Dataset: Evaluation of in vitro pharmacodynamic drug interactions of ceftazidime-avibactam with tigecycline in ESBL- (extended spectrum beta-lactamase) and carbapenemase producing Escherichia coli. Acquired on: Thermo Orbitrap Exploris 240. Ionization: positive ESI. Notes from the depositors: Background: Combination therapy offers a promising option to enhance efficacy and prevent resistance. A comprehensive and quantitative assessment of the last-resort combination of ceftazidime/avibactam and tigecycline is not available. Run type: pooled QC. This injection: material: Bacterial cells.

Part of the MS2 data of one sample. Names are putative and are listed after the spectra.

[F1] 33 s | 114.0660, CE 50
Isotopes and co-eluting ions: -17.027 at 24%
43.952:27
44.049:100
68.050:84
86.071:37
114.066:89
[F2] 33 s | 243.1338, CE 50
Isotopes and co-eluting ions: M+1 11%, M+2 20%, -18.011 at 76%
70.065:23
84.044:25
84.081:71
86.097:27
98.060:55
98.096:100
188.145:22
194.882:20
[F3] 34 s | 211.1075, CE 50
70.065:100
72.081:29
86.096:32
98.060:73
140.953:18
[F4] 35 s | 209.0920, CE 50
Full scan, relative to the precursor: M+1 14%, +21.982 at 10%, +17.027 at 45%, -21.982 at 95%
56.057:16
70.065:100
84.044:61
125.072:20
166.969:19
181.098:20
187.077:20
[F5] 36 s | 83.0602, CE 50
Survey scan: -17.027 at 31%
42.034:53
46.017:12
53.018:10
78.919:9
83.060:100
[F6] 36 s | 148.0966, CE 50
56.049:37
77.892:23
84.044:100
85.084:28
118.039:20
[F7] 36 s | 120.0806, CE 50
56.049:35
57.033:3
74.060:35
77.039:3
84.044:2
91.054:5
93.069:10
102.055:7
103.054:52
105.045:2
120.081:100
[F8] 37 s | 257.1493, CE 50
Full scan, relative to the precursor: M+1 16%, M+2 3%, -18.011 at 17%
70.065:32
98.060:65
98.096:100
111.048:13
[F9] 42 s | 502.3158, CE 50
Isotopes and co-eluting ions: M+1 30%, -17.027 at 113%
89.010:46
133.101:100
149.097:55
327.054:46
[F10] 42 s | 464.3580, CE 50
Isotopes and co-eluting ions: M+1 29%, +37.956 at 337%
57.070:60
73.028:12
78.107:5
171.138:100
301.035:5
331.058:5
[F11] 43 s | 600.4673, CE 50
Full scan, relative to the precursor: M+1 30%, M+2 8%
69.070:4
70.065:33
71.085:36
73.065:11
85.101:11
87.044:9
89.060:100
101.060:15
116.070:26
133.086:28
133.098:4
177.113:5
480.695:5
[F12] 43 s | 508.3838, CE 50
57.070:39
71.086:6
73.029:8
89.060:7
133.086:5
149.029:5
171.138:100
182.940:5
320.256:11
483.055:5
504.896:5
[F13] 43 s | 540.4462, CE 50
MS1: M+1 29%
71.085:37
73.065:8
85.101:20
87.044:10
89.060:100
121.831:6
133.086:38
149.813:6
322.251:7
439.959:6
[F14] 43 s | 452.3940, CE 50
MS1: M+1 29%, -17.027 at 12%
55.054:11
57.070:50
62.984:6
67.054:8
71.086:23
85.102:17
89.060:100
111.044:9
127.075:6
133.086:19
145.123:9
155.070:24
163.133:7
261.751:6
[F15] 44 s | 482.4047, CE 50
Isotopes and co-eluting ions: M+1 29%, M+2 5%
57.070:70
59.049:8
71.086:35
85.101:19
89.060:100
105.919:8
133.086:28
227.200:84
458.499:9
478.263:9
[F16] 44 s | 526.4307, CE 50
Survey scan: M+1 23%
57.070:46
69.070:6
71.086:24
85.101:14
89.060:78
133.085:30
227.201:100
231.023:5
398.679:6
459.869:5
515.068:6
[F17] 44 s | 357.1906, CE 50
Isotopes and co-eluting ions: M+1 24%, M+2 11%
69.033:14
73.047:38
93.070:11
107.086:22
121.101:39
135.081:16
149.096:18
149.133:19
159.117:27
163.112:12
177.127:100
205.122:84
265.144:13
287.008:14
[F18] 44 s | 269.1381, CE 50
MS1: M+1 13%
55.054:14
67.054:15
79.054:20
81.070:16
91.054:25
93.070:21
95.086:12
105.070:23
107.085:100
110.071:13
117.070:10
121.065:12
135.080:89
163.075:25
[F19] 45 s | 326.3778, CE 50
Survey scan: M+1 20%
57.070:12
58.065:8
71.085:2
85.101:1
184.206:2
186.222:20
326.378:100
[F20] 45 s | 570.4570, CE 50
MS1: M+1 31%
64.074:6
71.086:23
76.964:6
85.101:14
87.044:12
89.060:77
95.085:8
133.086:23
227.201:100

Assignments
F1 (114.0660): Ion C4H8N3O+, likely [M+H]+ of C4H7N3O; structure open.
Structure candidates for C4H7N3O [M+H]+, most likely first: Creatinine, CN1CC(=O)NC1=N: 14% | not listed: 86%
F2 (243.1338): Composition C11H19N2O4+; not identified further.
F3 (211.1075): Assigned ions: 98.060 C5H8NO+, 86.096 C5H12N+, 70.065 C4H8N+. Composition C10H15N2O3+; not identified further. (p = 1.00)
F4 (209.0920): Main product ions: 181.098 C9H13N2O2+, 125.072 C6H9N2O+, 84.044 C4H6NO+, 70.065 C4H8N+. Composition C10H13N2O3+; not identified further. (p = 1.00).
Structure candidates, most likely first: 1,7-diazatricyclo[7.3.0.03,7]dodecane-2,6,8-trione, O=C1C2CCC(=O)N2C(=O)C2CCCN12 as [M+H]+: 21% | Cyclo(Pro-Glu), O=C(O)CCC1NC(=O)C2CCCN2C1=O as [M+H-H2O]+: 10% | PyroGlu-Pro, O=C1CCC(C(=O)N2CCCC2C(=O)O)N1 as [M+H-H2O]+: 6% | not listed: 63%
F5 (83.0602): Composition C4H7N2+; not identified further. (p = 1.00)
F6 (148.0966): Composition C6H14NO3+; not identified further.
F7 (120.0806): Assigned ions: 103.054 C8H7+, 93.069 C7H9+, 56.049 C3H6N+. Composition C8H10N+; not identified further. May be an in-source fragment. (p = 1.00)
F8 (257.1493): Main product ions: 98.096 C6H12N+, 98.060 C5H8NO+, 70.065 C4H8N+. Composition C12H21N2O4+; not identified further. (p = 0.90)
F9 (502.3158): Main product ions: 149.097 C10H13O+, 133.101 C10H13+. Composition C29H44NO6+; not identified further. (p = 0.90)
F10 (464.3580): Main product ions: 171.138 C10H19O2+, 73.028 C3H5O2+, 57.070 C4H9+. Best structure, with high confidence: Tetraethylene glycol di(2-ethylhexanoate), CCCCC(CC)C(=O)OCCOCCOCCOCCOC(=O)C(CC)CCCC (C24H46O7, [M+NH4]+). (p = 0.91).
Structure candidates for C24H46O7 [M+NH4]+, most likely first: Tetraethylene glycol di(2-ethylhexanoate), CCCCC(CC)C(=O)OCCOCCOCCOCCOC(=O)C(CC)CCCC: 91% | not listed: 9%
F11 (600.4673): Fragments: 133.086 C6H13O3+, 101.060 C5H9O2+, 89.060 C4H9O2+, 85.101 C6H13+, 73.065 C4H9O+, 71.085 C5H11+. Composition C30H66NO10+; not identified further. (p = 1.00)
F12 (508.3838): Main product ions: 171.138 C10H19O2+, 57.070 C4H9+. Ion C26H54NO8+, likely [M+NH4]+ of C26H50O8; structure open. (p = 0.96).
Structure candidates for C26H50O8 [M+NH4]+, most likely first: CCCCC(CC)C(=O)OCCOCCOCCOCCOCCOC(=O)C(CC)CCCC: 46% | CCCCCCCC(=O)OCCOCCOCCOCCOCCOC(=O)C(CC)CCCC: 3% | not listed: 51%
F13 (540.4462): Main product ions: 85.101 C6H13+, 71.085 C5H11+. Ion C28H62NO8+, likely [M+NH4]+ of C28H58O8; structure open. Class: Organooxygen compounds. (p = 0.94).
Structure candidates for C28H58O8 [M+NH4]+, most likely first: CCCCCCCCCCCCCCOCCOCCOCCOCCOCCOCCOCCO: 53% | not listed: 47%
F14 (452.3940): Main product ions: 155.070 C8H11O3+, 85.102 C6H13+, 71.086 C5H11+, 57.070 C4H9+. Ion C24H54NO6+, likely [M+NH4]+ of C24H50O6; structure open. Class: Organooxygen compounds. (p = 0.94).
Structure candidates for C24H50O6 [M+NH4]+, most likely first: CCCCCCCCCCCCCCOCCOCCOCCOCCOCCO: 46% | not listed: 54%
F15 (482.4047): Ion C25H56NO7+, likely [M+NH4]+ of C25H52O7; structure open.
Structure candidates for C25H52O7 [M+NH4]+, most likely first: CCCCCCCCCCCCCOCCOCCOCCOCCOCCOCCO: 46% | CC(C)CCCCCCCCCCOCCOCCOCCOCCOCCOCCO: 4% | not listed: 50%
F16 (526.4307): Ion C27H60NO8+, likely [M+NH4]+ of C27H56O8; structure open. Class: Organooxygen compounds.
Structure candidates for C27H56O8 [M+NH4]+, most likely first: CCCCCCCCCCCCCOCCOCCOCCOCCOCCOCCOCCO: 45% | CC(C)CCCCCCCCCCOCCOCCOCCOCCOCCOCCOCCO: 8% | CCCCCCCCCCCOCCOCCOCCOCCOCCOCCOCCOCC (in silico): 4% | CCCCCCCCCCCCOCC(C)OCCOCCOCCOCCOCCOCCO: 3% | not listed: 40%
F17 (357.1906): Ion C18H29O7+, likely [M+H]+ of C18H28O7; structure open.
F18 (269.1381): Ion C14H21O5+, likely [M+H]+ of C14H20O5; structure open. (p = 0.86)
F19 (326.3778): Composition C22H48N+; not identified further.
F20 (570.4570): Ion C29H64NO9+, likely [M+NH4]+ of C29H60O9; structure open.
Structure candidates for C29H60O9 [M+NH4]+, most likely first: CCCCCCCCCCCCCOCCOCCOCCOCCOCCOCCOCCOCCO: 26% | CC(C)CCCCCCCCCCOCCOCCOCCOCCOCCOCCOCCOCCO: 6% | CCCCCCCCCCOCCOCCOCCOCCOCCOCCOCCOCCOC(C)C: 5% | CCCCCCCCCCCOCCOCCOCCOCCOCCOCCOCCOCCOCC (in silico): 3% | not listed: 60%
